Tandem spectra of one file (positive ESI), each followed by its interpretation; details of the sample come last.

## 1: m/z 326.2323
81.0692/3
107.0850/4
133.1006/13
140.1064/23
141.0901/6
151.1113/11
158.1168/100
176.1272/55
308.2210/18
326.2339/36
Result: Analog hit: a known compound | CC(C)CC1NC(=O)CCCCCCCC(C)OC(=O)CC1O | [M+H]+ | delta -2.0157 | -H2. Likely C18H31NO4, observed as [M+H]+. The formula is firmer than the structure. It comes off at 7.3 min.
Peak formulas, by exact mass: m/z 326.2339 C18H32NO4+ (precursor); m/z 308.2210 C18H30NO3+ (loss of H2O); m/z 176.1272 C8H18NO3+; m/z 158.1168 C8H16NO2+; m/z 140.1064 C8H14NO+; m/z 133.1006 C10H13+; m/z 107.0850 C8H11+

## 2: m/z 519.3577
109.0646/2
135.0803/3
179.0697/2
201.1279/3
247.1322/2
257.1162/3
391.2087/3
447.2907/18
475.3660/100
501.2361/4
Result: Composition C33H47N2O3+; not identified further. It comes off at 7.4 min.
Peak formulas, by exact mass: m/z 475.3660 C32H47N2O+ (loss of CO2); m/z 447.2907 C33H37N+•

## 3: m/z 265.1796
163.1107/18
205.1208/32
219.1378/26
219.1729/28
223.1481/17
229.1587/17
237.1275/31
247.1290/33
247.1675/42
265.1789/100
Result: Composition C16H25O3+; not identified further. It comes off at 7.9 min.
Peak formulas, by exact mass: m/z 265.1789 C16H25O3+ (precursor); m/z 247.1675 C16H23O2+ (loss of H2O); m/z 229.1587 C16H21O+ (loss of 2 H2O); m/z 219.1729 C15H23O+ (loss of CH2O2); m/z 219.1378 C14H19O2+ (loss of C2H6O); m/z 205.1208 C13H17O2+ (loss of C3H8O); m/z 163.1107 C11H15O+

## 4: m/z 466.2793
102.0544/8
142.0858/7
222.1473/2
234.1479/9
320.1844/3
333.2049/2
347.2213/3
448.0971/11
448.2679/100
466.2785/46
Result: Tentative composition C25H40NO7+. It comes off at 6.6 min.
Peak formulas, by exact mass: m/z 466.2785 C25H40NO7+ (precursor); m/z 448.2679 C25H38NO6+ (loss of H2O); m/z 234.1479 C14H20NO2+; m/z 142.0858 C7H12NO2+; m/z 102.0544 C4H8NO2+

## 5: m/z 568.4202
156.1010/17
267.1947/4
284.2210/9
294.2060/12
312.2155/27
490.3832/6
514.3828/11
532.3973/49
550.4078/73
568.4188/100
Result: Tentative composition C32H58NO7+. It comes off at 8.0 min.
Peak formulas, by exact mass: m/z 568.4188 C32H58NO7+ (precursor); m/z 550.4078 C32H56NO6+ (loss of H2O); m/z 532.3973 C32H54NO5+ (loss of 2 H2O); m/z 312.2155 C17H30NO4+; m/z 294.2060 C17H28NO3+; m/z 284.2210 C16H30NO3+; m/z 267.1947 C16H27O3+; m/z 156.1010 C8H14NO2+

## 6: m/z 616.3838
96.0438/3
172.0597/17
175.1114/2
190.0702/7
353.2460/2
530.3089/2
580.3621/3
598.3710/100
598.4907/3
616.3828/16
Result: Tentative composition C35H54NO8+. It comes off at 6.8 min.
Peak formulas, by exact mass: m/z 616.3828 C35H54NO8+ (precursor); m/z 598.3710 C35H52NO7+ (loss of H2O); m/z 190.0702 C7H12NO5+; m/z 172.0597 C7H10NO4+

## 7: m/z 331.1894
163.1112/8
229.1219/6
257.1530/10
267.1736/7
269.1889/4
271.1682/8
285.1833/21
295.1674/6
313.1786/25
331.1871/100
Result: Composition C20H27O4+; not identified further. It comes off at 7.7 min.
Peak formulas, by exact mass: m/z 331.1871 C20H27O4+ (precursor); m/z 313.1786 C20H25O3+ (loss of H2O); m/z 295.1674 C20H23O2+ (loss of 2 H2O); m/z 285.1833 C19H25O2+ (loss of CH2O2); m/z 271.1682 C18H23O2+ (loss of C2H4O2); m/z 269.1889 C19H25O+ (loss of CH2O3); m/z 267.1736 C19H23O+ (loss of CH2O2 + H2O); m/z 257.1530 C17H21O2+ (loss of C3H6O2); m/z 229.1219 C15H17O2+; m/z 163.1112 C11H15O+

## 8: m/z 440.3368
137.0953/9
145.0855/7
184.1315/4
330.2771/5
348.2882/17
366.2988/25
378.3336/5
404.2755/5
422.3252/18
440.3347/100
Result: Composition C25H46NO5+; not identified further. It comes off at 7.0 min.
Peak formulas, by exact mass: m/z 440.3347 C25H46NO5+ (precursor); m/z 422.3252 C25H44NO4+ (loss of H2O); m/z 366.2988 C22H40NO3+ (loss of C3H6O2); m/z 348.2882 C22H38NO2+ (loss of C3H8O3); m/z 330.2771 C22H36NO+; m/z 184.1315 C10H18NO2+; m/z 145.0855 C7H13O3+; m/z 137.0953 C9H13O+

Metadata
Source given for the study: environmental samples
Instrument: LTQ Orbitrap Elite
Latitude and longitude as deposited: 32.63 N, 117.14 W
Setting: surf zone
Material: seawater or river water
Method: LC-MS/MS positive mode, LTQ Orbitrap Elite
Extract: PPL solid-phase extraction
Study: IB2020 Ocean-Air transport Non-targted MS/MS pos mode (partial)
